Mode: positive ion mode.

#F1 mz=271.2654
[57.0709,53] C4H9+,[69.0708,22] C5H9+,[71.0863,33] C5H11+,[73.0658,6] C4H9O+ loss of C13H26O,[81.0707,11] C6H9+ loss of C11H26O2,[83.0864,22] C6H11+ loss of C11H24O2,[85.1018,8] C6H13+ loss of C11H22O2,[95.0864,10] C7H11+ loss of C10H24O2,[97.1019,6] C7H13+ loss of C10H22O2,[103.0758,33] C5H11O2+ loss of C12H24,[107.0861,6] C8H11+ loss of C9H24O2,[109.1018,7] C8H13+ loss of C9H22O2,[117.0913,16] C6H13O2+ loss of C11H22,[271.2628,100] C17H35O2+ precursor
Call: Likely formula C17H34O2 ([M+H]+, ion C17H35O2+). Class: Fatty Acyls. Confidence 0.95. Elutes at 75.8 min.
Structure candidates for C17H34O2 [M+H]+, most likely first: Methyl hexadecanoate, CCCCCCCCCCCCCCCC(=O)OC: 0.37 | not listed: 0.63

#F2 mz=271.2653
[55.0554,7] C4H7+,[57.0710,69] C4H9+,[67.0554,10],[69.0711,32],[71.0866,32] C5H11+,[81.0712,7],[83.0865,28] C6H11+ loss of C11H24O2,[85.1023,27] C6H13+ loss of C11H22O2,[95.0865,9] C7H11+ loss of C10H24O2,[97.1022,9] C7H13+ loss of C10H22O2,[103.0759,41] C5H11O2+ loss of C12H24,[109.0823,7],[117.0918,22] C6H13O2+ loss of C11H22,[271.2635,100] C17H35O2+ precursor
Call: Likely formula C17H34O2 ([M+H]+, ion C17H35O2+). Confidence 0.96. Elutes at 75.7 min.
Structure candidates for C17H34O2 [M+H]+, most likely first: Methyl hexadecanoate, CCCCCCCCCCCCCCCC(=O)OC: 0.37 | not listed: 0.63

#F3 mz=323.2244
[57.0710,7] C4H9+,[85.0292,100] C4H5O2+,[101.0240,34] C4H5O3+,[129.0550,28] C6H9O3+ loss of C13H22O,[161.0960,7] C11H13O+ loss of C8H18O3,[165.0550,7] C9H9O3+ loss of C10H22O,[175.1120,29] C12H15O+ loss of C7H16O3,[179.1073,4] C11H15O2+ loss of C8H16O2,[193.1227,10] C12H17O2+ loss of C7H14O2,[203.1069,14],[221.1174,84] C13H17O3+ loss of C6H14O,[267.1594,7] C15H23O4+ loss of C4H8
Call: Likely formula C19H30O4 ([M+H]+, ion C19H31O4+). Confidence 0.92. Elutes at 75.8 min.

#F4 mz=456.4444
[88.0765,7] C4H10NO+,[200.2011,100] C12H26NO+,[218.2114,6] C12H28NO2+,[227.2013,7] C14H27O2+,[228.2328,6] C14H30NO+,[255.2336,5] C16H31O2+,[256.2636,8] C16H34NO+,[283.2632,79] C18H35O2+ loss of C10H23NO,[456.4414,87] C28H58NO3+ precursor
Call: Level 4: C28H57NO3 | [M+H]+. Elutes at 75.9 min.

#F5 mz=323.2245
[57.0711,8],[85.0293,100] C4H5O2+,[101.0240,39] C4H5O3+,[129.0549,24] C6H9O3+ loss of C13H22O,[161.0971,9] C11H13O+ loss of C8H18O3,[165.0557,6] C9H9O3+ loss of C10H22O,[175.1121,27] C12H15O+ loss of C7H16O3,[179.1075,2],[193.1239,8] C12H17O2+ loss of C7H14O2,[203.1068,13],[221.1176,78] C13H17O3+ loss of C6H14O,[267.1601,7] C15H23O4+ loss of C4H8
Call: Likely formula C19H30O4 ([M+H]+, ion C19H31O4+). Confidence 0.92. Elutes at 75.8 min.

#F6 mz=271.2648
[55.0554,11],[57.0710,49] C4H9+,[69.0711,30],[71.0868,25],[81.0711,30] C6H9+ loss of C11H26O2,[83.0866,27] C6H11+ loss of C11H24O2,[85.1021,12] C6H13+ loss of C11H22O2,[95.0866,27] C7H11+ loss of C10H24O2,[97.1021,30] C7H13+ loss of C10H22O2,[103.0758,37] C5H11O2+ loss of C12H24,[109.1021,34] C8H13+ loss of C9H22O2,[117.0918,21] C6H13O2+ loss of C11H22,[225.2059,22],[271.2635,100] C17H35O2+ precursor
Call: Likely formula C17H34O2 ([M+H]+, ion C17H35O2+). Class: Fatty Acyls. Confidence 0.95. Elutes at 75.9 min.
Structure candidates for C17H34O2 [M+H]+, most likely first: Methyl hexadecanoate, CCCCCCCCCCCCCCCC(=O)OC: 0.37 | not listed: 0.63

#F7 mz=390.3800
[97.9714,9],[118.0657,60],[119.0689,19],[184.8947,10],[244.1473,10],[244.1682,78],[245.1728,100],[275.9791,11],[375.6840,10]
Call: Unknown. Elutes at 75.8 min.

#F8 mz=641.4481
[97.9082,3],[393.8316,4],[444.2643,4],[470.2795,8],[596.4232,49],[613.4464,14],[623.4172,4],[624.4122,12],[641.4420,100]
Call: Unknown. Elutes at 75.7 min.

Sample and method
Sample origin: Streptomyces coelicolor
MS platform: Diones UltiMate 3000
Preparation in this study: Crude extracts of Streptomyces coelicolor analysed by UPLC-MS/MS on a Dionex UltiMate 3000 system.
Dataset: Streptomyces data August 2019
